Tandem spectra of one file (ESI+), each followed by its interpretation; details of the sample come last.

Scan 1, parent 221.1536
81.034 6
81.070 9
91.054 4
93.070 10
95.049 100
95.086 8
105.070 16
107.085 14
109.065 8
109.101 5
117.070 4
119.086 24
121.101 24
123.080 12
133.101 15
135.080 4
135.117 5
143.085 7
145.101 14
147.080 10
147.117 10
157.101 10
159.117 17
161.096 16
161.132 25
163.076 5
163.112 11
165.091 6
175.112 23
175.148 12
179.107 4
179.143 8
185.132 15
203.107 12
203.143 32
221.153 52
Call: Composition C14H21O2+; not identified further. Estimated probability 1.00. Eluted at 472 s.
Fragment ions: 221.153: C14H21O2+ precursor | 203.143: C14H19O+ | 185.132: C14H17+ | 179.143: C12H19O+ | 179.107: C11H15O2+ | 175.148: C13H19+ | 175.112: C12H15O+ | 165.091: C10H13O2+ | 163.112: C11H15O+ | 163.076: C10H11O2+ | 161.132: C12H17+ | 161.096: C11H13O+ | 159.117: C12H15+ | 157.101: C12H13+ | 147.117: C11H15+ | 147.080: C10H11O+ | 145.101: C11H13+ | 143.085: C11H11+ | 135.117: C10H15+ | 135.080: C9H11O+ | 133.101: C10H13+ | 123.080: C8H11O+ | 121.101: C9H13+ | 119.086: C9H11+ | 117.070: C9H9+ | 109.101: C8H13+ | 109.065: C7H9O+ | 107.085: C8H11+ | 105.070: C8H9+ | 95.086: C7H11+ | 95.049: C6H7O+ | 93.070: C7H9+ | 91.054: C7H7+ | 81.070: C6H9+ | 81.034: C5H5O+

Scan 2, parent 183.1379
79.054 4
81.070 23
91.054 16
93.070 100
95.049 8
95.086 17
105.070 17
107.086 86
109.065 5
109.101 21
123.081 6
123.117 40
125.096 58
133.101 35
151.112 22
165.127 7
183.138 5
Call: Composition C11H19O2+; not identified further. Estimated probability 1.00. Eluted at 452 s.
Fragment ions: 183.138: C11H19O2+ precursor | 165.127: C11H17O+ | 151.112: C10H15O+ | 133.101: C10H13+ | 125.096: C8H13O+ | 123.117: C9H15+ | 123.081: C8H11O+ | 109.101: C8H13+ | 109.065: C7H9O+ | 107.086: C8H11+ | 105.070: C8H9+ | 95.086: C7H11+ | 95.049: C6H7O+ | 93.070: C7H9+ | 91.054: C7H7+ | 81.070: C6H9+ | 79.054: C6H7+

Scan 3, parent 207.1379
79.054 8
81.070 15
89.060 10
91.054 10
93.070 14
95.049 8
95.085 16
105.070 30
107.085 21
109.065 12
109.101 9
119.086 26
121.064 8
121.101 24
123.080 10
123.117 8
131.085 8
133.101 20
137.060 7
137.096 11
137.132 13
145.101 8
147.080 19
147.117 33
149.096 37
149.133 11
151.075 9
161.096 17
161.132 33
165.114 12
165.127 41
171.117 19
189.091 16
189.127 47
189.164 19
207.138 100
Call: Composition C13H19O2+; not identified further. Estimated probability 1.00. Eluted at 473 s.
Fragment ions: 207.138: C13H19O2+ precursor | 189.127: C13H17O+ | 171.117: C13H15+ | 165.127: C11H17O+ | 161.132: C12H17+ | 161.096: C11H13O+ | 151.075: C9H11O2+ | 149.133: C11H17+ | 149.096: C10H13O+ | 147.117: C11H15+ | 147.080: C10H11O+ | 145.101: C11H13+ | 137.132: C10H17+ | 137.096: C9H13O+ | 137.060: C8H9O2+ | 133.101: C10H13+ | 131.085: C10H11+ | 123.117: C9H15+ | 123.080: C8H11O+ | 121.101: C9H13+ | 121.064: C8H9O+ | 119.086: C9H11+ | 109.101: C8H13+ | 109.065: C7H9O+ | 107.085: C8H11+ | 105.070: C8H9+ | 95.085: C7H11+ | 95.049: C6H7O+ | 93.070: C7H9+ | 91.054: C7H7+ | 81.070: C6H9+ | 79.054: C6H7+

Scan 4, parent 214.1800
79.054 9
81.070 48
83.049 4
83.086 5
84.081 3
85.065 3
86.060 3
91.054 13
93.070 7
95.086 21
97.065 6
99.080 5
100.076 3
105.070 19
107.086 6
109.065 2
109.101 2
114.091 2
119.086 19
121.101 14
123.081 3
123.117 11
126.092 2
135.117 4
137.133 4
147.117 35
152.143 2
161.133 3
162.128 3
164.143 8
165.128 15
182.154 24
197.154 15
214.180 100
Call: Composition C12H24NO2+; not identified further. Estimated probability 1.00. Eluted at 464 s.
Fragment ions: 214.180: C12H24NO2+ precursor | 197.154: C12H21O2+ | 182.154: C11H20NO+ | 165.128: C11H17O+ | 164.143: C11H18N+ | 162.128: C11H16N+ | 161.133: C12H17+ | 152.143: C10H18N+ | 147.117: C11H15+ | 137.133: C10H17+ | 135.117: C10H15+ | 126.092: C7H12NO+ | 123.117: C9H15+ | 121.101: C9H13+ | 119.086: C9H11+ | 114.091: C6H12NO+ | 109.101: C8H13+ | 109.065: C7H9O+ | 107.086: C8H11+ | 105.070: C8H9+ | 100.076: C5H10NO+ | 99.080: C6H11O+ | 97.065: C6H9O+ | 95.086: C7H11+ | 93.070: C7H9+ | 91.054: C7H7+ | 86.060: C4H8NO+ | 85.065: C5H9O+ | 84.081: C5H10N+ | 83.086: C6H11+ | 83.049: C5H7O+ | 81.070: C6H9+ | 79.054: C6H7+

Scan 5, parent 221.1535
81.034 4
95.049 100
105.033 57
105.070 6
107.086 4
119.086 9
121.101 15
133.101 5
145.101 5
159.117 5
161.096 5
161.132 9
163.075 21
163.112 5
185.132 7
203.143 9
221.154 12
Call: Composition C14H21O2+; not identified further. Estimated probability 1.00. Eluted at 460 s.
Fragment ions: 221.154: C14H21O2+ precursor | 203.143: C14H19O+ | 185.132: C14H17+ | 163.112: C11H15O+ | 163.075: C10H11O2+ | 161.132: C12H17+ | 161.096: C11H13O+ | 159.117: C12H15+ | 145.101: C11H13+ | 133.101: C10H13+ | 121.101: C9H13+ | 119.086: C9H11+ | 107.086: C8H11+ | 105.070: C8H9+ | 105.033: C7H5O+ | 95.049: C6H7O+ | 81.034: C5H5O+

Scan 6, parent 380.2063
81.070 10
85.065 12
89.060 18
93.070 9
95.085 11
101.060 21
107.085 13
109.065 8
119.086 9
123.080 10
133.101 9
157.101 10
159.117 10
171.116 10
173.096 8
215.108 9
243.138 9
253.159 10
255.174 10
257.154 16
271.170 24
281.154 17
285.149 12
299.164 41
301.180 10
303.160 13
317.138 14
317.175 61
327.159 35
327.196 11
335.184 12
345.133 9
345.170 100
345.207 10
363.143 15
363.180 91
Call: Likely formula C20H26O6 ([M+NH4]+, ion C20H30NO6+). Estimated probability 0.96. Eluted at 457 s.
Fragment ions: 363.180: C20H27O6+ | 345.170: C20H25O5+ | 327.159: C20H23O4+ | 317.175: C19H25O4+ | 317.138: C18H21O5+ | 303.160: C18H23O4+ | 301.180: C19H25O3+ | 299.164: C19H23O3+ | 285.149: C18H21O3+ | 281.154: C19H21O2+ | 271.170: C18H23O2+ | 257.154: C17H21O2+ | 255.174: C18H23O+ | 253.159: C18H21O+ | 243.138: C16H19O2+ | 173.096: C12H13O+ | 171.116: C13H15+ | 159.117: C12H15+ | 157.101: C12H13+ | 133.101: C10H13+ | 123.080: C8H11O+ | 119.086: C9H11+ | 109.065: C7H9O+ | 107.085: C8H11+ | 101.060: C5H9O2+ | 95.085: C7H11+ | 93.070: C7H9+ | 89.060: C4H9O2+ | 85.065: C5H9O+ | 81.070: C6H9+

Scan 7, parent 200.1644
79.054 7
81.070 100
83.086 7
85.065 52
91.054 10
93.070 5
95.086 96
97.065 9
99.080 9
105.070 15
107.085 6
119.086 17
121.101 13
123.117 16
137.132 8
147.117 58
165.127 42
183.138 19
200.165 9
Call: Composition C11H22NO2+; not identified further. Estimated probability 0.96. Eluted at 470 s.
Fragment ions: 200.165: C11H22NO2+ precursor | 183.138: C11H19O2+ | 165.127: C11H17O+ | 147.117: C11H15+ | 137.132: C10H17+ | 123.117: C9H15+ | 121.101: C9H13+ | 119.086: C9H11+ | 107.085: C8H11+ | 105.070: C8H9+ | 99.080: C6H11O+ | 97.065: C6H9O+ | 95.086: C7H11+ | 93.070: C7H9+ | 91.054: C7H7+ | 85.065: C5H9O+ | 83.086: C6H11+ | 81.070: C6H9+ | 79.054: C6H7+

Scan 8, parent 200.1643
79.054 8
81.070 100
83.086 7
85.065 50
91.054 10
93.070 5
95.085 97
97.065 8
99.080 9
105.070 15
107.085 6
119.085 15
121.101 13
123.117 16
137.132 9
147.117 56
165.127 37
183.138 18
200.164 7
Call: Composition C11H22NO2+; not identified further. Estimated probability 0.96. Eluted at 464 s.
Fragment ions: 200.164: C11H22NO2+ precursor | 183.138: C11H19O2+ | 165.127: C11H17O+ | 147.117: C11H15+ | 137.132: C10H17+ | 123.117: C9H15+ | 121.101: C9H13+ | 119.085: C9H11+ | 107.085: C8H11+ | 105.070: C8H9+ | 99.080: C6H11O+ | 97.065: C6H9O+ | 95.085: C7H11+ | 93.070: C7H9+ | 91.054: C7H7+ | 85.065: C5H9O+ | 83.086: C6H11+ | 81.070: C6H9+ | 79.054: C6H7+

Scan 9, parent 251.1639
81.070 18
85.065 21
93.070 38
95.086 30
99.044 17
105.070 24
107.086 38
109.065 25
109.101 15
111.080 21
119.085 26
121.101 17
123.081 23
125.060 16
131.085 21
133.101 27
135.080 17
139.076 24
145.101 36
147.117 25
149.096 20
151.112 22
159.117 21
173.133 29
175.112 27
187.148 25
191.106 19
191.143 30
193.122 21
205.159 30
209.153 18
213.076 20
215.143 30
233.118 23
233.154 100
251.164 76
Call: Likely formula C15H22O3 ([M+H]+, ion C15H23O3+). Estimated probability 0.90. Eluted at 462 s.
Fragment ions: 251.164: C15H23O3+ precursor | 233.154: C15H21O2+ | 215.143: C15H19O+ | 209.153: C13H21O2+ | 205.159: C14H21O+ | 193.122: C12H17O2+ | 191.143: C13H19O+ | 191.106: C12H15O2+ | 187.148: C14H19+ | 175.112: C12H15O+ | 173.133: C13H17+ | 159.117: C12H15+ | 151.112: C10H15O+ | 149.096: C10H13O+ | 147.117: C11H15+ | 145.101: C11H13+ | 139.076: C8H11O2+ | 135.080: C9H11O+ | 133.101: C10H13+ | 131.085: C10H11+ | 125.060: C7H9O2+ | 123.081: C8H11O+ | 121.101: C9H13+ | 119.085: C9H11+ | 111.080: C7H11O+ | 109.101: C8H13+ | 109.065: C7H9O+ | 107.086: C8H11+ | 105.070: C8H9+ | 99.044: C5H7O2+ | 95.086: C7H11+ | 93.070: C7H9+ | 85.065: C5H9O+ | 81.070: C6H9+

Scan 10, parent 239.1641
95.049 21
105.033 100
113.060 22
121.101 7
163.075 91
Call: Composition C14H23O3+; not identified further. Estimated probability 0.96. Eluted at 467 s.
Fragment ions: 121.101: C9H13+ | 113.060: C6H9O2+ | 105.033: C7H5O+ | 95.049: C6H7O+

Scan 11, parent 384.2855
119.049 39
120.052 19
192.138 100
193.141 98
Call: Unassigned. Eluted at 478 s.

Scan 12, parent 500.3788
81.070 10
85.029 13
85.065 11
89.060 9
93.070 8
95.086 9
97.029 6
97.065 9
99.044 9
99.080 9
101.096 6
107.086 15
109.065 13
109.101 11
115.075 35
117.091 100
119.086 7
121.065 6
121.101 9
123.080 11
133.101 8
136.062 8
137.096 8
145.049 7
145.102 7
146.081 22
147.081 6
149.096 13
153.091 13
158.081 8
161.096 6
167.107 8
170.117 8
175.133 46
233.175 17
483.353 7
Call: Composition C24H54NO9+; not identified further. Likely class: Organooxygen compounds. Estimated probability 0.99. Eluted at 483 s.
Fragment ions: 483.353: C24H51O9+ | 233.175: C12H25O4+ | 175.133: C9H19O3+ | 170.117: C9H16NO2+ | 167.107: C10H15O2+ | 161.096: C11H13O+ | 158.081: C7H12NO3+ | 153.091: C9H13O2+ | 149.096: C10H13O+ | 147.081: C10H11O+ | 145.102: C11H13+ | 145.049: C6H9O4+ | 137.096: C9H13O+ | 133.101: C10H13+ | 123.080: C8H11O+ | 121.101: C9H13+ | 121.065: C8H9O+ | 119.086: C9H11+ | 117.091: C6H13O2+ | 115.075: C6H11O2+ | 109.101: C8H13+ | 109.065: C7H9O+ | 107.086: C8H11+ | 101.096: C6H13O+ | 99.080: C6H11O+ | 99.044: C5H7O2+ | 97.065: C6H9O+ | 97.029: C5H5O2+ | 95.086: C7H11+ | 93.070: C7H9+ | 89.060: C4H9O2+ | 85.065: C5H9O+ | 85.029: C4H5O2+ | 81.070: C6H9+

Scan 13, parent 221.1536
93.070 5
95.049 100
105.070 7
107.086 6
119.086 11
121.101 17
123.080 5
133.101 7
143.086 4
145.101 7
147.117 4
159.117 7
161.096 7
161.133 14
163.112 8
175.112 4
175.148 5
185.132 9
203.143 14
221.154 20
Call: Composition C14H21O2+; not identified further. Estimated probability 1.00. Eluted at 466 s.
Fragment ions: 221.154: C14H21O2+ precursor | 203.143: C14H19O+ | 185.132: C14H17+ | 175.148: C13H19+ | 175.112: C12H15O+ | 163.112: C11H15O+ | 161.133: C12H17+ | 161.096: C11H13O+ | 159.117: C12H15+ | 147.117: C11H15+ | 145.101: C11H13+ | 143.086: C11H11+ | 133.101: C10H13+ | 123.080: C8H11O+ | 121.101: C9H13+ | 119.086: C9H11+ | 107.086: C8H11+ | 105.070: C8H9+ | 95.049: C6H7O+ | 93.070: C7H9+

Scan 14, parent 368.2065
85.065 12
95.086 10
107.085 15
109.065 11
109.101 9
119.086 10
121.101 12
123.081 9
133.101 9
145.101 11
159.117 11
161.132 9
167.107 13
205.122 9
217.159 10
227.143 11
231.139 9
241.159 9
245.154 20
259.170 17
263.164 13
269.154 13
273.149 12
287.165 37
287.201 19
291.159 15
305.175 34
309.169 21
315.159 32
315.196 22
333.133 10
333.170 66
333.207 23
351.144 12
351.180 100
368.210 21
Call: Likely formula C19H26O6 ([M+NH4]+, ion C19H30NO6+). Estimated probability 0.95. Eluted at 463 s.
Fragment ions: 368.210: C19H30NO6+ precursor | 351.180: C19H27O6+ | 333.170: C19H25O5+ | 315.159: C19H23O4+ | 309.169: C17H25O5+ | 305.175: C18H25O4+ | 291.159: C17H23O4+ | 287.165: C18H23O3+ | 273.149: C17H21O3+ | 269.154: C18H21O2+ | 263.164: C16H23O3+ | 259.170: C17H23O2+ | 245.154: C16H21O2+ | 241.159: C17H21O+ | 231.139: C15H19O2+ | 227.143: C16H19O+ | 217.159: C15H21O+ | 205.122: C13H17O2+ | 167.107: C10H15O2+ | 161.132: C12H17+ | 159.117: C12H15+ | 145.101: C11H13+ | 133.101: C10H13+ | 123.081: C8H11O+ | 121.101: C9H13+ | 119.086: C9H11+ | 109.101: C8H13+ | 109.065: C7H9O+ | 107.085: C8H11+ | 95.086: C7H11+ | 85.065: C5H9O+

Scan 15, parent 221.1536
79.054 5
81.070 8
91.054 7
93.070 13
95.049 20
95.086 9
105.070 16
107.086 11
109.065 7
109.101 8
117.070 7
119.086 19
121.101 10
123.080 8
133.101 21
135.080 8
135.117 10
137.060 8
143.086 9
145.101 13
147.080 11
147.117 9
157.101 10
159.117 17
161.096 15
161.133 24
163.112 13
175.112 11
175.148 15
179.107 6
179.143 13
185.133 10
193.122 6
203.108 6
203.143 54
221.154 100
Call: Composition C14H21O2+; not identified further. Estimated probability 0.99. Eluted at 480 s.
Fragment ions: 221.154: C14H21O2+ precursor | 203.143: C14H19O+ | 193.122: C12H17O2+ | 185.133: C14H17+ | 179.143: C12H19O+ | 179.107: C11H15O2+ | 175.148: C13H19+ | 175.112: C12H15O+ | 163.112: C11H15O+ | 161.133: C12H17+ | 161.096: C11H13O+ | 159.117: C12H15+ | 157.101: C12H13+ | 147.117: C11H15+ | 147.080: C10H11O+ | 145.101: C11H13+ | 143.086: C11H11+ | 137.060: C8H9O2+ | 135.117: C10H15+ | 135.080: C9H11O+ | 133.101: C10H13+ | 123.080: C8H11O+ | 121.101: C9H13+ | 119.086: C9H11+ | 117.070: C9H9+ | 109.101: C8H13+ | 109.065: C7H9O+ | 107.086: C8H11+ | 105.070: C8H9+ | 95.086: C7H11+ | 95.049: C6H7O+ | 93.070: C7H9+ | 91.054: C7H7+ | 81.070: C6H9+ | 79.054: C6H7+

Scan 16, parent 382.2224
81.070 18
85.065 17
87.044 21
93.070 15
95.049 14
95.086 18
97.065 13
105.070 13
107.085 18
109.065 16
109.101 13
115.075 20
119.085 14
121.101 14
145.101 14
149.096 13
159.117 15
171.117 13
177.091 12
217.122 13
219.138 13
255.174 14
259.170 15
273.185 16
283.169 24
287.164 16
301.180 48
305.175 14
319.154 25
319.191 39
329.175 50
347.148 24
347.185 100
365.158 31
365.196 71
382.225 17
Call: Likely formula C20H28O6 ([M+NH4]+, ion C20H32NO6+). Estimated probability 0.98. Eluted at 469 s.
Fragment ions: 382.225: C20H32NO6+ precursor | 365.196: C20H29O6+ | 347.185: C20H27O5+ | 329.175: C20H25O4+ | 319.191: C19H27O4+ | 319.154: C18H23O5+ | 305.175: C18H25O4+ | 301.180: C19H25O3+ | 287.164: C18H23O3+ | 283.169: C19H23O2+ | 273.185: C18H25O2+ | 259.170: C17H23O2+ | 255.174: C18H23O+ | 219.138: C14H19O2+ | 217.122: C14H17O2+ | 177.091: C11H13O2+ | 171.117: C13H15+ | 159.117: C12H15+ | 149.096: C10H13O+ | 145.101: C11H13+ | 121.101: C9H13+ | 119.085: C9H11+ | 115.075: C6H11O2+ | 109.101: C8H13+ | 109.065: C7H9O+ | 107.085: C8H11+ | 105.070: C8H9+ | 97.065: C6H9O+ | 95.086: C7H11+ | 95.049: C6H7O+ | 93.070: C7H9+ | 87.044: C4H7O2+ | 85.065: C5H9O+ | 81.070: C6H9+

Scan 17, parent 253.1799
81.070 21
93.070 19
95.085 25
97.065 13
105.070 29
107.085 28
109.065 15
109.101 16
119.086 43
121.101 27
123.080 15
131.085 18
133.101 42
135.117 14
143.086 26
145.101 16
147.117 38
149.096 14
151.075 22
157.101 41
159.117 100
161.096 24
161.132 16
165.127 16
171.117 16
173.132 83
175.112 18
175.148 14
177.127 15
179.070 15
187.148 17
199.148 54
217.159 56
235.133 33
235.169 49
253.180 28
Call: Likely formula C15H24O3 ([M+H]+, ion C15H25O3+). Estimated probability 0.84. Eluted at 468 s.
Fragment ions: 253.180: C15H25O3+ precursor | 235.169: C15H23O2+ | 217.159: C15H21O+ | 199.148: C15H19+ | 187.148: C14H19+ | 177.127: C12H17O+ | 175.148: C13H19+ | 175.112: C12H15O+ | 173.132: C13H17+ | 171.117: C13H15+ | 165.127: C11H17O+ | 161.132: C12H17+ | 159.117: C12H15+ | 157.101: C12H13+ | 151.075: C9H11O2+ | 149.096: C10H13O+ | 147.117: C11H15+ | 135.117: C10H15+ | 133.101: C10H13+ | 131.085: C10H11+ | 123.080: C8H11O+ | 121.101: C9H13+ | 119.086: C9H11+ | 109.101: C8H13+ | 109.065: C7H9O+ | 107.085: C8H11+ | 105.070: C8H9+ | 97.065: C6H9O+ | 95.085: C7H11+ | 93.070: C7H9+ | 81.070: C6H9+

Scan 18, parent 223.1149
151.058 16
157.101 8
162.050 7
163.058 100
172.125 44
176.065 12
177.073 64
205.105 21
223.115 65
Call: Composition C13H19OS+; not identified further. Likely class: Thiophenols. Estimated probability 1.00. Eluted at 481 s.
Fragment ions: 223.115: C13H19OS+ precursor | 205.105: C13H17S+ | 177.073: C11H13S+ | 176.065: C11H12S+• | 172.125: C13H16+• | 163.058: C10H11S+ | 157.101: C12H13+ | 151.058: C9H11S+

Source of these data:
Source given for the study: environmental samples
Instrument: Q Exactive
Study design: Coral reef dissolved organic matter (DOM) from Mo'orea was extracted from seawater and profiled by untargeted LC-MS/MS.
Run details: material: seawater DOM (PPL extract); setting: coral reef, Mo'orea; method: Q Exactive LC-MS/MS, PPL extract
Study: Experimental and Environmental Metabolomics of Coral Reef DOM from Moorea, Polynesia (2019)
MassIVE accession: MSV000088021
